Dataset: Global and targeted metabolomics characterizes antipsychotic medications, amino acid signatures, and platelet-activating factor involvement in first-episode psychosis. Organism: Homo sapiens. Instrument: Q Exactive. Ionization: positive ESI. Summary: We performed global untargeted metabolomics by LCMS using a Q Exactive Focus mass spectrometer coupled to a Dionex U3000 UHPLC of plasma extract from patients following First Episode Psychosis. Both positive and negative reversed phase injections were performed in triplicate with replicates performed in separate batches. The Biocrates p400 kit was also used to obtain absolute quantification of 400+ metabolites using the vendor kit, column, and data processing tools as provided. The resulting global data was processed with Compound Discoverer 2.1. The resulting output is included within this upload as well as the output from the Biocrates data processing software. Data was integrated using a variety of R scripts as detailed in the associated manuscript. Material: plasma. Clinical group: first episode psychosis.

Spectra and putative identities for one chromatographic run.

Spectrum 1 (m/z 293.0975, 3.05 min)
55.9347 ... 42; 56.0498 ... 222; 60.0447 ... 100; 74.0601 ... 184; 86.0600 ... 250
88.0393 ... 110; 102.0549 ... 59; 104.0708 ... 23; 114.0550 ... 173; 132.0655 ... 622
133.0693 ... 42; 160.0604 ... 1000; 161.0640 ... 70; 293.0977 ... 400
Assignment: [M+H]+ of EDTA (C10H16N2O8); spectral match. O=C(O)CN(CCN(CC(=O)O)CC(=O)O)CC(=O)O Isomers are not excluded. Compound class: Carboxylic acids and derivatives.
Annotated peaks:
- 56.0498 C3H6N+
- 60.0447 C2H6NO+
- 74.0601 C3H8NO+
- 86.0600 C4H8NO+
- 88.0393 C3H6NO2+
- 102.0549 C4H8NO2+
- 104.0708 C4H10NO2+
- 114.0550 C5H8NO2+
- 132.0655 C5H10NO3+
- 160.0604 C6H10NO4+ (*CCN(CC(=O)O)CC(=O)O)
- 293.0977 C10H17N2O8+ precursor

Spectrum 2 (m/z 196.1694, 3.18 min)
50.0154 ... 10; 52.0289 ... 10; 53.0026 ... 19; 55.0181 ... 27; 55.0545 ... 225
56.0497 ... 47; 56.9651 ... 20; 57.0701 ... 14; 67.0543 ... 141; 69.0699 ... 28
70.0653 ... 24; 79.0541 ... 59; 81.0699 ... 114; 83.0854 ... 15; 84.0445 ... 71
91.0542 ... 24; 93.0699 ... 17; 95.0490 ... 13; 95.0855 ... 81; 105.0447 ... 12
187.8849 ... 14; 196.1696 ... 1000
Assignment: C12H22NO+; most likely C12H21NO as [M+H]+. No structure assigned.
Annotated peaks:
- 53.0026 C3HO+
- 55.0181 C3H3O+
- 55.0545 C4H7+
- 56.0497 C3H6N+
- 57.0701 C4H9+
- 67.0543 C5H7+
- 69.0699 C5H9+
- 70.0653 C4H8N+
- 79.0541 C6H7+
- 81.0699 C6H9+
- 83.0854 C6H11+
- 84.0445 C4H6NO+
- 91.0542 C7H7+
- 93.0699 C7H9+
- 95.0490 C6H7O+
- 95.0855 C7H11+
- 196.1696 C12H22NO+ precursor
Candidates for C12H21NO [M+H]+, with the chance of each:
- 5-[(E)-oct-1-enyl]pyrrolidin-2-one, CCCCCCC=CC1CCC(=O)N1 (0.16)
- none of these (0.84)

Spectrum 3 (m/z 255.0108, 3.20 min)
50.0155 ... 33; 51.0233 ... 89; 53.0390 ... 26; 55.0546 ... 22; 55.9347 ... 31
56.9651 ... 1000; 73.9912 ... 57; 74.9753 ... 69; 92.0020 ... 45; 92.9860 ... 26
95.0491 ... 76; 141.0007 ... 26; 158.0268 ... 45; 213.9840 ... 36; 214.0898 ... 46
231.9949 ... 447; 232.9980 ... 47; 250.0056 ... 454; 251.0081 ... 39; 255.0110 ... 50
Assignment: Not annotated.

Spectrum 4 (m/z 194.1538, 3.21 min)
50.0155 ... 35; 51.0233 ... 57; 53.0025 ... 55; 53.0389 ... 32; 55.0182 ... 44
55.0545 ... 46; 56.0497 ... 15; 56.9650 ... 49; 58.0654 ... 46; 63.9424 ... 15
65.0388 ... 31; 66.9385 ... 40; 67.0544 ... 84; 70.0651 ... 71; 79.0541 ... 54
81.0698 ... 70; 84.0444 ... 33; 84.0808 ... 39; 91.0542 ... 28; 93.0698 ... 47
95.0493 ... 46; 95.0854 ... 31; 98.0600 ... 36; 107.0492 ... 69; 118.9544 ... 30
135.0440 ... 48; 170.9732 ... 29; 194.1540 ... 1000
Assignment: Tentative composition C12H20NO+.
Annotated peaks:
- 50.0155 C4H2+•
- 51.0233 C4H3+
- 53.0025 C3HO+
- 53.0389 C4H5+
- 55.0182 C3H3O+
- 55.0545 C4H7+
- 56.0497 C3H6N+
- 58.0654 C3H8N+
- 65.0388 C5H5+
- 67.0544 C5H7+
- 70.0651 C4H8N+
- 79.0541 C6H7+
- 81.0698 C6H9+
- 84.0444 C4H6NO+
- 84.0808 C5H10N+
- 91.0542 C7H7+
- 93.0698 C7H9+
- 95.0493 C6H7O+ loss of C6H13N
- 95.0854 C7H11+ loss of C5H9NO
- 98.0600 C5H8NO+ loss of C7H12
- 107.0492 C7H7O+ loss of C5H13N
- 194.1540 C12H20NO+ precursor

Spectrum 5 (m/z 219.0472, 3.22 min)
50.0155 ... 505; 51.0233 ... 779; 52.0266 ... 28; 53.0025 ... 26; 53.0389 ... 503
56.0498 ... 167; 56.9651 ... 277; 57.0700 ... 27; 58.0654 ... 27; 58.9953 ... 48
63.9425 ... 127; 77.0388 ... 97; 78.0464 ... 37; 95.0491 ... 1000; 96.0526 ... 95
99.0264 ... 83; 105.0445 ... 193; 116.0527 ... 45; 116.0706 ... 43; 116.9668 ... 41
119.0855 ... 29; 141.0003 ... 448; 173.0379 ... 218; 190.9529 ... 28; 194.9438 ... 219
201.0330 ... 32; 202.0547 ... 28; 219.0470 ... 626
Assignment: Diphenylsulfone, O=S(=O)(c1ccccc1)c1ccccc1; C12H10O2S, [M+H]+. No standard was run. Likely class: Benzene and substituted derivatives.
Annotated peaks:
- 50.0155 C4H2+•
- 51.0233 C4H3+
- 53.0389 C4H5+
- 58.9953 C2H3S+
- 77.0388 C6H5+ phenyl
- 95.0491 C6H7O+
- 99.0264 C5H7S+
- 141.0003 C6H5O2S+ (*S(=O)(=O)c1ccccc1)
- 219.0470 C12H11O2S+ precursor
Candidates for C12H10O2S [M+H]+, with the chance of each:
- Diphenylsulfone, O=S(=O)(c1ccccc1)c1ccccc1 (0.92)
- none of these (0.08)

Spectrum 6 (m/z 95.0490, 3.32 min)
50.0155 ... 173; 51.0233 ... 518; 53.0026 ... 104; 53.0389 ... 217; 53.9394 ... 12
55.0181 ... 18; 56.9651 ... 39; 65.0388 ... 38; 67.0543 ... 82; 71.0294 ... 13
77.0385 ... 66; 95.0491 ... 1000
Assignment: The ion is C6H7O+. Likely class: Phenols.
Annotated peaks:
- 50.0155 C4H2+•
- 51.0233 C4H3+ loss of C2H4O
- 53.0026 C3HO+ loss of C3H6
- 53.0389 C4H5+ loss of C2H2O
- 65.0388 C5H5+ loss of CH2O
- 67.0543 C5H7+ loss of CO
- 77.0385 C6H5+ loss of H2O
- 95.0491 C6H7O+ precursor

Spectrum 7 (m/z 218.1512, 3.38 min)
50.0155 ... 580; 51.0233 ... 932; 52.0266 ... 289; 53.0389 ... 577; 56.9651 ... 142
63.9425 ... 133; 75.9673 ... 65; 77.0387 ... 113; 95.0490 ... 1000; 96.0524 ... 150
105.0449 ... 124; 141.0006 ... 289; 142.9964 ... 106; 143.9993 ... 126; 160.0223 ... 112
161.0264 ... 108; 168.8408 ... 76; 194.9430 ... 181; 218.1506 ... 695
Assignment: The ion is C12H21NNaO+. Another ion of the same compound would help confirm this.
Annotated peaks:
- 50.0155 C4H2+•
- 51.0233 C4H3+
- 53.0389 C4H5+
- 77.0387 C6H5+
- 95.0490 C6H7O+
- 218.1506 C12H21NNaO+ precursor

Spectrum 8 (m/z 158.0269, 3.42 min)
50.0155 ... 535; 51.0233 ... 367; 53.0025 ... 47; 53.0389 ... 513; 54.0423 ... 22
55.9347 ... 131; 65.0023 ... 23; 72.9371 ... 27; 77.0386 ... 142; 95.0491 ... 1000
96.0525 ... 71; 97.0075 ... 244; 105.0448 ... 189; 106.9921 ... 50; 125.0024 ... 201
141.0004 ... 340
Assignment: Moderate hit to Benzenesulfonamide, NS(=O)(=O)c1ccccc1; C6H7NO2S as [M+H]+. The formula is firmer than the structure.
Annotated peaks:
- 50.0155 C4H2+•
- 51.0233 C4H3+
- 53.0389 C4H5+
- 65.0023 C4HO+ loss of C2H7NOS
- 77.0386 C6H5+ loss of H3NO2S
- 95.0491 C6H7O+ loss of HNOS

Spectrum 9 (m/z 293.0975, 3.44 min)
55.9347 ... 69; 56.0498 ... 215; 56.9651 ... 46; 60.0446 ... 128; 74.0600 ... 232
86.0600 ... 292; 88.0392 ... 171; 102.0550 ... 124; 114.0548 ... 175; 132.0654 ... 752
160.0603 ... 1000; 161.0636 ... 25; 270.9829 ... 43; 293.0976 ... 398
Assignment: Level 2: EDTA | C10H16N2O8 | [M+H]+ | O=C(O)CN(CCN(CC(=O)O)CC(=O)O)CC(=O)O A positional isomer or stereoisomer could give the same spectrum. Belongs to Organic acids and derivatives / Carboxylic acids and derivatives.
Annotated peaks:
- 56.0498 C3H6N+
- 60.0446 C2H6NO+
- 74.0600 C3H8NO+
- 86.0600 C4H8NO+
- 88.0392 C3H6NO2+
- 102.0550 C4H8NO2+
- 114.0548 C5H8NO2+
- 132.0654 C5H10NO3+
- 160.0603 C6H10NO4+ (*CCN(CC(=O)O)CC(=O)O)
- 293.0976 C10H17N2O8+ precursor

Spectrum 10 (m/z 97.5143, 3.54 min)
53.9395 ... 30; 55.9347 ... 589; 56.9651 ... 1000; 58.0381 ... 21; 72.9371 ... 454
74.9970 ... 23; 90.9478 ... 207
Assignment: No confident match or formula.

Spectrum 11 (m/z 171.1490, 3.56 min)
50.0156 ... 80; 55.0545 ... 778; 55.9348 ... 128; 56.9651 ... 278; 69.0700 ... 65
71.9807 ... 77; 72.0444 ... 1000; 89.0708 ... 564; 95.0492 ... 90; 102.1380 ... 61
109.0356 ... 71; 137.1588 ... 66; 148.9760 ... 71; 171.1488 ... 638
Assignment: C9H19N2O+; most likely C9H18N2O as [M+H]+. No structure assigned.
Annotated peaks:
- 55.0545 C4H7+
- 69.0700 C5H9+
- 72.0444 C3H6NO+ loss of C6H13N
- 89.0708 C3H9N2O+ loss of C6H10
- 171.1488 C9H19N2O+ precursor
Candidates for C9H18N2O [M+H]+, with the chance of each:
- 3-Cyclohexyl-1,1-dimethylurea, CN(C)C(=O)NC1CCCCC1 (0.29)
- N,N,4,4,6-pentamethyl-5,6-dihydro-1,3-oxazin-2-amine, CC1CC(C)(C)N=C(N(C)C)O1 (0.03)
- none of these (0.68)

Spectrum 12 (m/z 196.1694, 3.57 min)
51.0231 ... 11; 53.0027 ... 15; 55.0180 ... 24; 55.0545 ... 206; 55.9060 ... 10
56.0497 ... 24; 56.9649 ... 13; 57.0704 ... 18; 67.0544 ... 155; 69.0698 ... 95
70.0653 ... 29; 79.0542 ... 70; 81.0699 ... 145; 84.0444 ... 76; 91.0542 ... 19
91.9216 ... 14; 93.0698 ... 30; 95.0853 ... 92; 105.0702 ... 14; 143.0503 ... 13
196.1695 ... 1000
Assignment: C12H22NO+; most likely C12H21NO as [M+H]+. No structure assigned.
Annotated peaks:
- 51.0231 C4H3+
- 53.0027 C3HO+
- 55.0180 C3H3O+
- 55.0545 C4H7+
- 56.0497 C3H6N+
- 57.0704 C4H9+
- 67.0544 C5H7+
- 69.0698 C5H9+
- 70.0653 C4H8N+
- 79.0542 C6H7+
- 81.0699 C6H9+
- 84.0444 C4H6NO+
- 91.0542 C7H7+
- 93.0698 C7H9+
- 95.0853 C7H11+
- 105.0702 C8H9+ loss of C4H13NO
- 196.1695 C12H22NO+ precursor
Candidates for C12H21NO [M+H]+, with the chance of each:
- 5-[(E)-oct-1-enyl]pyrrolidin-2-one, CCCCCCC=CC1CCC(=O)N1 (0.16)
- none of these (0.84)

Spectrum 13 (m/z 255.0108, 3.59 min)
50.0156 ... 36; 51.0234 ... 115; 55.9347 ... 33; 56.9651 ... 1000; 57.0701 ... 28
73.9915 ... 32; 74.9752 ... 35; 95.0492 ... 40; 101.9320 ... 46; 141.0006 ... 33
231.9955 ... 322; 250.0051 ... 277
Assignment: Not annotated.

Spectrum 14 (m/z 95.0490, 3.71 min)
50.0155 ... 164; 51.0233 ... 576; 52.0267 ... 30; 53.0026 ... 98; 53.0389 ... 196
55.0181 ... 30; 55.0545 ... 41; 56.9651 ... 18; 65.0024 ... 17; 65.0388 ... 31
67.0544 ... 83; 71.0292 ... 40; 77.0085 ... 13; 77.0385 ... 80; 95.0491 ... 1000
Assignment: The ion is C6H7O+. Likely class: Phenols.
Annotated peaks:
- 50.0155 C4H2+•
- 51.0233 C4H3+ loss of C2H4O
- 53.0026 C3HO+ loss of C3H6
- 53.0389 C4H5+ loss of C2H2O
- 55.0181 C3H3O+ loss of C3H4
- 65.0388 C5H5+ loss of CH2O
- 67.0544 C5H7+ loss of CO
- 77.0385 C6H5+ loss of H2O
- 95.0491 C6H7O+ precursor

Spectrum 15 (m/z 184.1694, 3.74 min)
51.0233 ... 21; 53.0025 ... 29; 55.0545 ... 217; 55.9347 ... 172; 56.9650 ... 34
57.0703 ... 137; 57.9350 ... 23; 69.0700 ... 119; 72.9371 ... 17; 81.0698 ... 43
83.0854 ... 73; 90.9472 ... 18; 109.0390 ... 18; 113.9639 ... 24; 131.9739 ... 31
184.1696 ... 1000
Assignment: The ion is C11H22NO+.
Annotated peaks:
- 51.0233 C4H3+
- 53.0025 C3HO+
- 55.0545 C4H7+
- 57.0703 C4H9+
- 69.0700 C5H9+
- 81.0698 C6H9+
- 83.0854 C6H11+
- 184.1696 C11H22NO+ precursor

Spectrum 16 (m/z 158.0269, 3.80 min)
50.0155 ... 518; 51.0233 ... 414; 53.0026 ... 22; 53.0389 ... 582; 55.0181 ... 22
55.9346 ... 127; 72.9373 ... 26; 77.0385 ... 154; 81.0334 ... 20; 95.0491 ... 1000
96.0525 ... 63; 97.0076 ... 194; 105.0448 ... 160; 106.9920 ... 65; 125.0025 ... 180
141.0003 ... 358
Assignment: [M+H]+ of C6H7NO2S. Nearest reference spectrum Benzenesulfonamide, NS(=O)(=O)c1ccccc1; the fit is partial, so an isomer is as likely.
Annotated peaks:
- 50.0155 C4H2+•
- 51.0233 C4H3+
- 53.0389 C4H5+
- 55.0181 C3H3O+
- 77.0385 C6H5+ loss of H3NO2S
- 81.0334 C5H5O+ loss of CH3NOS
- 95.0491 C6H7O+ loss of HNOS

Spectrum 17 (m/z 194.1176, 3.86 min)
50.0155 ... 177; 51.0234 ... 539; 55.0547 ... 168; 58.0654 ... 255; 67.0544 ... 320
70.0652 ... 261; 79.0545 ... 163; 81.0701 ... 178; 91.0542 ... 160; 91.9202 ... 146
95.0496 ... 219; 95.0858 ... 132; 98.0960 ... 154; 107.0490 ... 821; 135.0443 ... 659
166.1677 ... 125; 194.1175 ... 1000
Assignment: The ion is C11H16NO2+.
Annotated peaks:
- 50.0155 C4H2+•
- 51.0234 C4H3+
- 55.0547 C4H7+
- 58.0654 C3H8N+
- 67.0544 C5H7+
- 70.0652 C4H8N+
- 79.0545 C6H7+
- 81.0701 C6H9+
- 91.0542 C7H7+
- 95.0496 C6H7O+ loss of C5H9NO
- 95.0858 C7H11+ loss of C4H5NO2
- 98.0960 C6H12N+ loss of C5H4O2
- 107.0490 C7H7O+ loss of C4H9NO
- 135.0443 C8H7O2+ loss of C3H9N
- 194.1175 C11H16NO2+ precursor

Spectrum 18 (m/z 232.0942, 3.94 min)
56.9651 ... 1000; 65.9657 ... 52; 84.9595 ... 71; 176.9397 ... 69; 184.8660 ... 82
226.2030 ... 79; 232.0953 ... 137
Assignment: Not annotated.

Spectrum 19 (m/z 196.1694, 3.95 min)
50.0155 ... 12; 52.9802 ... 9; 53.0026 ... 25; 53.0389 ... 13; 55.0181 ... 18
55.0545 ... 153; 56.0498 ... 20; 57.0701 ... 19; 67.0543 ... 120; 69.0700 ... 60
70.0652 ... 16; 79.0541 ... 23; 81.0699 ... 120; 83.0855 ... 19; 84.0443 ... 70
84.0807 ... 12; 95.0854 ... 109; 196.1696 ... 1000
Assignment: C12H22NO+; most likely C12H21NO as [M+H]+. No structure assigned.
Annotated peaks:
- 53.0026 C3HO+
- 53.0389 C4H5+
- 55.0181 C3H3O+
- 55.0545 C4H7+
- 56.0498 C3H6N+
- 57.0701 C4H9+
- 67.0543 C5H7+
- 69.0700 C5H9+
- 70.0652 C4H8N+
- 79.0541 C6H7+
- 81.0699 C6H9+
- 83.0855 C6H11+
- 84.0443 C4H6NO+
- 84.0807 C5H10N+
- 95.0854 C7H11+
- 196.1696 C12H22NO+ precursor
Candidates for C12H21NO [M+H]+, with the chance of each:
- 5-[(E)-oct-1-enyl]pyrrolidin-2-one, CCCCCCC=CC1CCC(=O)N1 (0.16)
- none of these (0.84)

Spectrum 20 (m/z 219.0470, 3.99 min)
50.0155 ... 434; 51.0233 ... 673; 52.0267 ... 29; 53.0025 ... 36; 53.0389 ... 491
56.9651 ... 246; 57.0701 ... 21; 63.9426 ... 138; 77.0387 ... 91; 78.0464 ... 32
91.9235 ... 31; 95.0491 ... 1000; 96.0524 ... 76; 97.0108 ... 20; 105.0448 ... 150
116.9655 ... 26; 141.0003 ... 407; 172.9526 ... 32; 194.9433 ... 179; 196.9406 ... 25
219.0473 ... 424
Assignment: Diphenylsulfone, O=S(=O)(c1ccccc1)c1ccccc1; C12H10O2S, [M+H]+. No standard was run. Likely class: Benzene and substituted derivatives.
Annotated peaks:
- 50.0155 C4H2+•
- 51.0233 C4H3+
- 53.0389 C4H5+
- 77.0387 C6H5+ phenyl
- 95.0491 C6H7O+
- 141.0003 C6H5O2S+ (*S(=O)(=O)c1ccccc1)
- 219.0473 C12H11O2S+ precursor
Candidates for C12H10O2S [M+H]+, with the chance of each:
- Diphenylsulfone, O=S(=O)(c1ccccc1)c1ccccc1 (0.93)
- none of these (0.07)

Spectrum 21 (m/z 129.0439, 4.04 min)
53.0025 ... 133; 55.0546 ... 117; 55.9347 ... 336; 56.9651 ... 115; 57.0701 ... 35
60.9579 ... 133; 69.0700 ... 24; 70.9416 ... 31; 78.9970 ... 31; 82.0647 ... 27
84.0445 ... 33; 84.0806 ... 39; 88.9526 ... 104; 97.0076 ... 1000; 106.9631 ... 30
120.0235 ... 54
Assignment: No annotation.

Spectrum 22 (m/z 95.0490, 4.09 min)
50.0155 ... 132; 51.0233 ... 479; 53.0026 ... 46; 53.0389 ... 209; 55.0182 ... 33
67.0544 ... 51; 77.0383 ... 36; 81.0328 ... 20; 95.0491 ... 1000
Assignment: The ion is C6H7O+. Likely class: Phenols.
Annotated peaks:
- 50.0155 C4H2+•
- 51.0233 C4H3+ loss of C2H4O
- 53.0026 C3HO+ loss of C3H6
- 53.0389 C4H5+ loss of C2H2O
- 55.0182 C3H3O+ loss of C3H4
- 67.0544 C5H7+ loss of CO
- 77.0383 C6H5+ loss of H2O
- 81.0328 C5H5O+ loss of CH2
- 95.0491 C6H7O+ precursor
